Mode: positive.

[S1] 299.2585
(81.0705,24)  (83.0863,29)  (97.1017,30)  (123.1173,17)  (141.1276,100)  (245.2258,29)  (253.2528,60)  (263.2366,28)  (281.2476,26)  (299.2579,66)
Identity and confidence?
The ion is C18H35O3+. Likely class: Fatty Acyls. RT 322 s.
Peak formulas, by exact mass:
- 299.2579 = precursor
- 281.2476 = C18H33O2+
- 263.2366 = C18H31O+
- 253.2528 = C17H33O+
- 245.2258 = C18H29+
- 141.1276 = C9H17O+
- 123.1173 = C9H15+
- 97.1017 = C7H13+
- 83.0863 = C6H11+
- 81.0705 = C6H9+

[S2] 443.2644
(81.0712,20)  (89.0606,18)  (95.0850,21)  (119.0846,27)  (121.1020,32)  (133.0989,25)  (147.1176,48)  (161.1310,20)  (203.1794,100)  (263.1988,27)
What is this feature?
C23H39O8+; most likely C23H38O8 as [M+H]+. No structure assigned. RT 253 s.
Peak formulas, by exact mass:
- 263.1988 = C17H27O2+
- 203.1794 = C15H23+
- 147.1176 = C11H15+
- 121.1020 = C9H13+
- 119.0846 = C9H11+
- 95.0850 = C7H11+
- 89.0606 = C4H9O2+

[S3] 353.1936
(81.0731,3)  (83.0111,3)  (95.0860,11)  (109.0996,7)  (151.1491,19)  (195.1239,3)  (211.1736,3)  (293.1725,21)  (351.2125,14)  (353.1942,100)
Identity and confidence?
C17H30NaO6+; most likely C17H30O6 as [M+Na]+. No structure assigned. RT 256 s.
Peak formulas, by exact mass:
- 353.1942 = precursor
- 293.1725 = C15H26NaO4+
- 95.0860 = C7H11+
- 83.0111 = C2H4NaO2+
Chance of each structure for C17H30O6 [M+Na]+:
- (3,7-diacetyloxy-2,8-dimethylnonan-5-yl) acetate, CC(=O)OC(CC(OC(C)=O)C(C)C)CC(OC(C)=O)C(C)C (0.11)
- 2,2-bis(acetyloxymethyl)nonyl acetate, CCCCCCCC(COC(C)=O)(COC(C)=O)COC(C)=O (0.11)
- not listed (0.78)

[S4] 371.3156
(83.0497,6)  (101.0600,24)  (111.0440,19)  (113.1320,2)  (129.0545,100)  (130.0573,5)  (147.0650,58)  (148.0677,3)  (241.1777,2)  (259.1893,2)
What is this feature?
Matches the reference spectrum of Di(2-ethylhexyl) adipate. Formula C22H42O4, ion [M+H]+, structure CCCCC(CC)COC(=O)CCCCC(=O)OCC(CC)CCCC. Belongs to Fatty Acyls. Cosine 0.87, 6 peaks. RT 444 s.
Peak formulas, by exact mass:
- 259.1893 = C14H27O4+ from *OC(=O)CCCCC(=O)OCC(CC)CCCC
- 147.0650 = C6H11O4+
- 129.0545 = C6H9O3+
- 111.0440 = C6H7O2+
- 101.0600 = C5H9O2+

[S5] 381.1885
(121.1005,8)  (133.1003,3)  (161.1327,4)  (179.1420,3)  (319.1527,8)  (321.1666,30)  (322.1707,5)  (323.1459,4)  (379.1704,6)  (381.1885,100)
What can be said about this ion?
C18H30NaO7+; most likely C18H30O7 as [M+Na]+. No structure assigned. RT 197 s.
Peak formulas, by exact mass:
- 381.1885 = precursor
- 323.1459 = C15H24NaO6+
- 321.1666 = C16H26NaO5+
- 179.1420 = C12H19O+
- 161.1327 = C12H17+
- 133.1003 = C10H13+
- 121.1005 = C9H13+
Chance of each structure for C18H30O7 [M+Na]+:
- 2-[6-(2,4-diacetyloxybutyl)-3-methyloxan-2-yl]ethyl acetate, CC(=O)OCCC(CC1CCC(C)C(CCOC(C)=O)O1)OC(C)=O (0.16)
- not listed (0.84)

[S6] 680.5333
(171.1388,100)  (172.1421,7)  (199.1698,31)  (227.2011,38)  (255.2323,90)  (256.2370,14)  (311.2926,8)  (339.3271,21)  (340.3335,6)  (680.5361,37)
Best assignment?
C36H74NO10+; most likely C36H70O10 as [M+NH4]+. No structure assigned. RT 445 s.
Peak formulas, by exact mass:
- 680.5361 = precursor
- 339.3271 = C22H43O2+
- 311.2926 = C20H39O2+
- 255.2323 = C16H31O2+
- 227.2011 = C14H27O2+
- 199.1698 = C12H23O2+
- 171.1388 = C10H19O2+
Chance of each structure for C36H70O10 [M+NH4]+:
- CCCCCCCCCCCCCC(=O)OCCOCCOCCOCCOCCOCCOCCOC(=O)CCCCCCC (in silico) (0.20)
- not listed (0.80)

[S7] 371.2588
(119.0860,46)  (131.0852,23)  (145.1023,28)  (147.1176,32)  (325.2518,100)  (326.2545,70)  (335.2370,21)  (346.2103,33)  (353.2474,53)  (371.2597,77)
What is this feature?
The ion is C24H35O3+. RT 227 s.
Peak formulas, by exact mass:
- 371.2597 = precursor
- 353.2474 = C24H33O2+
- 335.2370 = C24H31O+
- 325.2518 = C23H33O+
- 147.1176 = C11H15+
- 131.0852 = C10H11+
- 119.0860 = C9H11+

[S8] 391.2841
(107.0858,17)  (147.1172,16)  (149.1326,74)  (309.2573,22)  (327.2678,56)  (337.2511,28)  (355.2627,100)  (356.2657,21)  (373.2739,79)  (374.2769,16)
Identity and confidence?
C24H39O4+; most likely C24H38O4 as [M+H]+. No structure assigned. Likely class: Steroids and steroid derivatives. RT 219 s.
Peak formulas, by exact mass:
- 373.2739 = C24H37O3+
- 355.2627 = C24H35O2+
- 337.2511 = C24H33O+
- 327.2678 = C23H35O+
- 309.2573 = C23H33+
- 149.1326 = C11H17+
- 147.1172 = C11H15+
- 107.0858 = C8H11+
Chance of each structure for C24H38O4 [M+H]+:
- 12-Ketolithocholic acid, CC(CCC(=O)O)C1CCC2C3CCC4CC(O)CCC4(C)C3CC(=O)C12C (0.21)
- 3beta-Hydroxy-11-oxo-5beta-cholan-24-oic Acid, CC(CCC(=O)O)C1CCC2C3CCC4CC(O)CCC4(C)C3C(=O)CC12C (0.06)
- 3a,7k-chenodeoxy-cholic-acid, CC(CCC(=O)O)C1CCC2C3C(=O)CC4CC(O)CCC4(C)C3CCC12C (0.06)
- 7beta-Hydroxy-12-oxo-5beta-cholan-24-oic Acid, CC(CCC(=O)O)C1CCC2C3C(O)CC4CCCCC4(C)C3CC(=O)C12C (0.03)
- not listed (0.64)

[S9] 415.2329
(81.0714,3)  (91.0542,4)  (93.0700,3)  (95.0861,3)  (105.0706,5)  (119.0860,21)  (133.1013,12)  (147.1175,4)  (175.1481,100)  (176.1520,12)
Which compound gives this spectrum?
C21H35O8+; most likely C21H34O8 as [M+H]+. No structure assigned. RT 231 s.
Peak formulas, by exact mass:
- 175.1481 = C13H19+
- 147.1175 = C11H15+
- 133.1013 = C10H13+
- 119.0860 = C9H11+
- 105.0706 = C8H9+
- 91.0542 = C7H7+
Chance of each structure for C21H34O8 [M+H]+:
- CC(=O)OC(C)C=CC1=C(C)CC(OC2OC(CO)C(O)C(O)C2O)CC1(C)C (in silico) (0.11)
- not listed (0.89)

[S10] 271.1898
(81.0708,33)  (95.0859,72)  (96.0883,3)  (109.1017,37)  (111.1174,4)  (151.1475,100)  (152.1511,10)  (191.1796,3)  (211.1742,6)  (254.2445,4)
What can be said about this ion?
C15H27O4+; most likely C15H26O4 as [M+H]+. No structure assigned. RT 254 s.
Peak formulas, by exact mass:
- 151.1475 = C11H19+
- 109.1017 = C8H13+
- 95.0859 = C7H11+
- 81.0708 = C6H9+
Chance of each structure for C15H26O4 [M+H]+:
- [(Z)-2-acetyloxyundec-5-enyl] acetate, CCCCCC=CCCC(COC(C)=O)OC(C)=O (0.08)
- CC(=O)OCCC1C(C)(C)CCCC1(C)OC(C)=O (0.04)
- CCCCCC=CCC(CCOC(C)=O)OC(C)=O (in silico) (0.03)
- not listed (0.85)

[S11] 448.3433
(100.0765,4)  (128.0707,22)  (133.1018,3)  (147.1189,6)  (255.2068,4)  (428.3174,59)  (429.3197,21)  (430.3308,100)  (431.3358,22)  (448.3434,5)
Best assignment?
The ion is C27H46NO4+. Likely class: Steroids and steroid derivatives. RT 194 s.
Peak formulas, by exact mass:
- 448.3434 = precursor
- 430.3308 = C27H44NO3+
- 128.0707 = C6H10NO2+
- 100.0765 = C5H10NO+

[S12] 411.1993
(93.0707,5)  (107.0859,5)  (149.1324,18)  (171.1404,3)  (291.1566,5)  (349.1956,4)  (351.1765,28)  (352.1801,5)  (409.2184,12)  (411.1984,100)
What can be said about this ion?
C19H32NaO8+; most likely C19H32O8 as [M+Na]+. No structure assigned. Likely class: Carboxylic acids and derivatives. RT 223 s.
Peak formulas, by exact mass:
- 411.1984 = precursor
- 351.1765 = C17H28NaO6+
- 291.1566 = C15H24NaO4+
- 149.1324 = C11H17+
- 107.0859 = C8H11+
- 93.0707 = C7H9+

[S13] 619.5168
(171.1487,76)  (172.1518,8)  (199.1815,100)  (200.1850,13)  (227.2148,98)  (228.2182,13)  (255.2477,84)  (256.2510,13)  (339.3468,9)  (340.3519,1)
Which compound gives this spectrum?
Unknown. RT 450 s.

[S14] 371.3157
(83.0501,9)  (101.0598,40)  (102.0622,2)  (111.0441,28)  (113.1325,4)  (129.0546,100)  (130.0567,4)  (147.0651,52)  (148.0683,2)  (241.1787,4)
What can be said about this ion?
Formula C22H42O4, ion [M+H]+. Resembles Di(2-ethylhexyl) adipate (CCCCC(CC)COC(=O)CCCCC(=O)OCC(CC)CCCC) but not peak for peak; possibly an isomer. Class: Lipids and lipid-like molecules / Fatty Acyls. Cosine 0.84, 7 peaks. RT 441 s.
Peak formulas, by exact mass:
- 241.1787 = C14H25O3+
- 147.0651 = C6H11O4+
- 129.0546 = C6H9O3+
- 111.0441 = C6H7O2+
- 101.0598 = C5H9O2+
- 83.0501 = C5H7O+

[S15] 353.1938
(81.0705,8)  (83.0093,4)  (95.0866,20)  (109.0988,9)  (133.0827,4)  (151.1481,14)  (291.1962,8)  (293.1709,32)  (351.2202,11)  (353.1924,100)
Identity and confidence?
C17H30NaO6+; most likely C17H30O6 as [M+Na]+. No structure assigned. RT 257 s.
Peak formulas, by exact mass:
- 353.1924 = precursor
- 293.1709 = C15H26NaO4+
- 151.1481 = C11H19+
- 83.0093 = C2H4NaO2+
- 81.0705 = C6H9+
Chance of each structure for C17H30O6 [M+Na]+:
- CCCCCCCCC(OC(C)=O)C(COC(C)=O)OC(C)=O (in silico) (0.05)
- 2,2-bis(acetyloxymethyl)nonyl acetate, CCCCCCCC(COC(C)=O)(COC(C)=O)COC(C)=O (0.05)
- not listed (0.90)

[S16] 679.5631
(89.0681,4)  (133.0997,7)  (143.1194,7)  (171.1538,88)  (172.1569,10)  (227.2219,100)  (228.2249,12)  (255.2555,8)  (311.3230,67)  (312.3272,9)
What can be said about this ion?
Not annotated. RT 408 s.

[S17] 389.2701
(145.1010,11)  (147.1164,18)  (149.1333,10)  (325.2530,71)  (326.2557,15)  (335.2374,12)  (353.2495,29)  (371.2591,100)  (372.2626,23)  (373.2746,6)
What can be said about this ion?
The ion is C24H37O4+. Likely class: Steroids and steroid derivatives. RT 226 s.
Peak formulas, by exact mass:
- 371.2591 = C24H35O3+
- 335.2374 = C24H31O+
- 325.2530 = C23H33O+
- 149.1333 = C11H17+
- 147.1164 = C11H15+
- 145.1010 = C11H13+

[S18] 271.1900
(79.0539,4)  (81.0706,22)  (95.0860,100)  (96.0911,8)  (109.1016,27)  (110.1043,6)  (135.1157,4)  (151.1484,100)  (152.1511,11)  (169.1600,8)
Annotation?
C15H27O4+; most likely C15H26O4 as [M+H]+. No structure assigned. RT 255 s.
Peak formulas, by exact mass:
- 151.1484 = C11H19+
- 135.1157 = C10H15+
- 109.1016 = C8H13+
- 95.0860 = C7H11+
- 81.0706 = C6H9+
- 79.0539 = C6H7+
Chance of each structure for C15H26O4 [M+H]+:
- [(Z)-2-acetyloxyundec-5-enyl] acetate, CCCCCC=CCCC(COC(C)=O)OC(C)=O (0.08)
- CC(=O)OCCC1C(C)(C)CCCC1(C)OC(C)=O (0.04)
- CCCCCC=CCC(CCOC(C)=O)OC(C)=O (in silico) (0.03)
- not listed (0.85)

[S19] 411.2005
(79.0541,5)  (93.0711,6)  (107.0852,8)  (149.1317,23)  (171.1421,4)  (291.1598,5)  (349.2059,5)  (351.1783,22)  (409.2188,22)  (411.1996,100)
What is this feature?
C19H32NaO8+; most likely C19H32O8 as [M+Na]+. No structure assigned. Likely class: Carboxylic acids and derivatives. RT 221 s.
Peak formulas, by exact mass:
- 411.1996 = precursor
- 351.1783 = C17H28NaO6+
- 291.1598 = C17H23O4+
- 149.1317 = C11H17+
- 107.0852 = C8H11+
- 79.0541 = C6H7+

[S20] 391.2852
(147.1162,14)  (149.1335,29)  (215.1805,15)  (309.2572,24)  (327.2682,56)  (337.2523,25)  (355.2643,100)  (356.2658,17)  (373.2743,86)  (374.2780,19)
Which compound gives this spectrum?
C24H39O4+; most likely C24H38O4 as [M+H]+. No structure assigned. Likely class: Steroids and steroid derivatives. RT 218 s.
Peak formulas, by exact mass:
- 373.2743 = C24H37O3+
- 355.2643 = C24H35O2+
- 337.2523 = C24H33O+
- 327.2682 = C23H35O+
- 309.2572 = C23H33+
- 215.1805 = C16H23+
- 147.1162 = C11H15+
Chance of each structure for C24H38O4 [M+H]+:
- 12-Ketolithocholic acid, CC(CCC(=O)O)C1CCC2C3CCC4CC(O)CCC4(C)C3CC(=O)C12C (0.21)
- 3beta-Hydroxy-11-oxo-5beta-cholan-24-oic Acid, CC(CCC(=O)O)C1CCC2C3CCC4CC(O)CCC4(C)C3C(=O)CC12C (0.06)
- 3a,7k-chenodeoxy-cholic-acid, CC(CCC(=O)O)C1CCC2C3C(=O)CC4CC(O)CCC4(C)C3CCC12C (0.06)
- 7beta-Hydroxy-12-oxo-5beta-cholan-24-oic Acid, CC(CCC(=O)O)C1CCC2C3C(O)CC4CCCCC4(C)C3CC(=O)C12C (0.03)
- not listed (0.64)

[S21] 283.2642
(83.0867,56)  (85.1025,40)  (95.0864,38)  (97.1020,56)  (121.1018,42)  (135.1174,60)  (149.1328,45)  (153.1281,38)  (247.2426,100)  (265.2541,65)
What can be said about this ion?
The ion is C18H35O2+. RT 309 s.
Peak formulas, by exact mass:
- 247.2426 = C18H31+
- 153.1281 = C10H17O+
- 149.1328 = C11H17+
- 135.1174 = C10H15+
- 121.1018 = C9H13+
- 97.1020 = C7H13+
- 95.0864 = C7H11+

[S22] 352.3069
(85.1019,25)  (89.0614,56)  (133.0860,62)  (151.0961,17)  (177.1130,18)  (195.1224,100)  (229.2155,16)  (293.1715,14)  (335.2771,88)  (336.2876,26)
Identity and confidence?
C18H42NO5+; most likely C18H38O5 as [M+NH4]+. No structure assigned. Likely class: Organooxygen compounds. RT 264 s.
Peak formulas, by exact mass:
- 335.2771 = C18H39O5+
- 195.1224 = C8H19O5+
- 151.0961 = C6H15O4+
- 85.1019 = C6H13+
Chance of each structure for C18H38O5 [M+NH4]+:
- 2-[2-[2-(2-decoxyethoxy)ethoxy]ethoxy]ethanol, CCCCCCCCCCOCCOCCOCCOCCO (0.37)
- 2-[2-[2-[2-(8-methylnonoxy)ethoxy]ethoxy]ethoxy]ethanol, CC(C)CCCCCCCOCCOCCOCCOCCO (0.05)
- not listed (0.58)

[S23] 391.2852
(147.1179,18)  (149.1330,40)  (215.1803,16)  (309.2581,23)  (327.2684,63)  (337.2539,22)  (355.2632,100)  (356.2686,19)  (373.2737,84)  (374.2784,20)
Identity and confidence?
C24H39O4+; most likely C24H38O4 as [M+H]+. No structure assigned. Likely class: Steroids and steroid derivatives. RT 217 s.
Peak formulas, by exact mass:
- 373.2737 = C24H37O3+
- 355.2632 = C24H35O2+
- 337.2539 = C24H33O+
- 327.2684 = C23H35O+
- 309.2581 = C23H33+
- 215.1803 = C16H23+
- 149.1330 = C11H17+
Chance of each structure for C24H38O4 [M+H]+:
- 12-Ketolithocholic acid, CC(CCC(=O)O)C1CCC2C3CCC4CC(O)CCC4(C)C3CC(=O)C12C (0.21)
- 3beta-Hydroxy-11-oxo-5beta-cholan-24-oic Acid, CC(CCC(=O)O)C1CCC2C3CCC4CC(O)CCC4(C)C3C(=O)CC12C (0.06)
- 3a,7k-chenodeoxy-cholic-acid, CC(CCC(=O)O)C1CCC2C3C(=O)CC4CC(O)CCC4(C)C3CCC12C (0.06)
- 7beta-Hydroxy-12-oxo-5beta-cholan-24-oic Acid, CC(CCC(=O)O)C1CCC2C3C(O)CC4CCCCC4(C)C3CC(=O)C12C (0.03)
- not listed (0.64)

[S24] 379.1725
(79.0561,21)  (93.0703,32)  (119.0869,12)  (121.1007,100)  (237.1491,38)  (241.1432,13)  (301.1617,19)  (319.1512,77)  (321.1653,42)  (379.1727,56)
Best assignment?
C18H28NaO7+; most likely C18H28O7 as [M+Na]+. No structure assigned. Likely class: Carboxylic acids and derivatives. RT 196 s.
Peak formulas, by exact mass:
- 379.1727 = precursor
- 321.1653 = C16H26NaO5+
- 319.1512 = C16H24NaO5+
- 241.1432 = C13H21O4+
- 237.1491 = C14H21O3+
- 121.1007 = C9H13+
- 93.0703 = C7H9+

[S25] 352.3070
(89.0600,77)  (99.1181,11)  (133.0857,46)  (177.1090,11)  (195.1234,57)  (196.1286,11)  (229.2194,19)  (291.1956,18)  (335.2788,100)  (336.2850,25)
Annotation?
C18H42NO5+; most likely C18H38O5 as [M+NH4]+. No structure assigned. Likely class: Organooxygen compounds. RT 263 s.
Peak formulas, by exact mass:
- 335.2788 = C18H39O5+
- 195.1234 = C8H19O5+
Chance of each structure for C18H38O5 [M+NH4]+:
- 2-[2-[2-(2-decoxyethoxy)ethoxy]ethoxy]ethanol, CCCCCCCCCCOCCOCCOCCOCCO (0.37)
- 2-[2-[2-[2-(8-methylnonoxy)ethoxy]ethoxy]ethoxy]ethanol, CC(C)CCCCCCCOCCOCCOCCOCCO (0.05)
- not listed (0.58)

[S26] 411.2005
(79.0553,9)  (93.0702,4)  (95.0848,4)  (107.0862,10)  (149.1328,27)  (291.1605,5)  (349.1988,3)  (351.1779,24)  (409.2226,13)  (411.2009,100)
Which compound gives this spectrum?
C19H32NaO8+; most likely C19H32O8 as [M+Na]+. No structure assigned. Likely class: Carboxylic acids and derivatives. RT 222 s.
Peak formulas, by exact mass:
- 411.2009 = precursor
- 351.1779 = C17H28NaO6+
- 349.1988 = C18H30NaO5+
- 291.1605 = C17H23O4+
- 149.1328 = C11H17+
- 107.0862 = C8H11+
- 95.0848 = C7H11+
- 93.0702 = C7H9+

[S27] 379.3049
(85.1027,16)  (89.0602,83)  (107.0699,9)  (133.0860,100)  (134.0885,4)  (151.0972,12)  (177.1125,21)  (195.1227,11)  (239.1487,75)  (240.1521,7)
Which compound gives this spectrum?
C20H43O6+; most likely C20H42O6 as [M+H]+. No structure assigned. Likely class: Organooxygen compounds. RT 259 s.
Peak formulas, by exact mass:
- 239.1487 = C10H23O6+
- 195.1227 = C8H19O5+
- 177.1125 = C8H17O4+
- 151.0972 = C6H15O4+
- 133.0860 = C6H13O3+
- 107.0699 = C4H11O3+
- 89.0602 = C4H9O2+
Chance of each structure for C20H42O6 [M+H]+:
- 2-[2-[2-[2-(2-decoxyethoxy)ethoxy]ethoxy]ethoxy]ethanol, CCCCCCCCCCOCCOCCOCCOCCOCCO (0.43)
- CCCCCCCCC(C)OCCOCCOCCOCCOCCO (0.17)
- CCCCCCC(C)CCOCCOCCOCCOCCOCCO (0.04)
- not listed (0.36)

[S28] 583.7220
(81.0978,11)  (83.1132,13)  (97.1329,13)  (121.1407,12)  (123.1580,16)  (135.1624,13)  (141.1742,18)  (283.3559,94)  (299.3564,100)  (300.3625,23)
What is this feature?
No annotation. RT 517 s.

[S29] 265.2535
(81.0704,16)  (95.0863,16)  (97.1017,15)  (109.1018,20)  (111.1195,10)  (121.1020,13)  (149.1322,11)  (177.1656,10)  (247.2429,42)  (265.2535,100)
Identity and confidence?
The ion is C18H33O+. Likely class: Fatty Acyls. RT 309 s.
Peak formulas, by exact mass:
- 265.2535 = precursor
- 247.2429 = C18H31+
- 149.1322 = C11H17+
- 121.1020 = C9H13+
- 109.1018 = C8H13+
- 97.1017 = C7H13+
- 95.0863 = C7H11+
- 81.0704 = C6H9+

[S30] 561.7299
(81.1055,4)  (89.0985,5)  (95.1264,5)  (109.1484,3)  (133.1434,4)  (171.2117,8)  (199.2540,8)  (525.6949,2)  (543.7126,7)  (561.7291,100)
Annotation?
Unknown. RT 380 s.

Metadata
Sample origin: Homo sapiens
MS platform: maXis
Preparation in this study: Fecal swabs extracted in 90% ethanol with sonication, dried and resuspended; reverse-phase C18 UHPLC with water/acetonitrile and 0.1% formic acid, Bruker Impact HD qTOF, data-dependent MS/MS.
Material: feces (swab extract)
Extract: 90% ethanol
Project: AMG 500 09202016
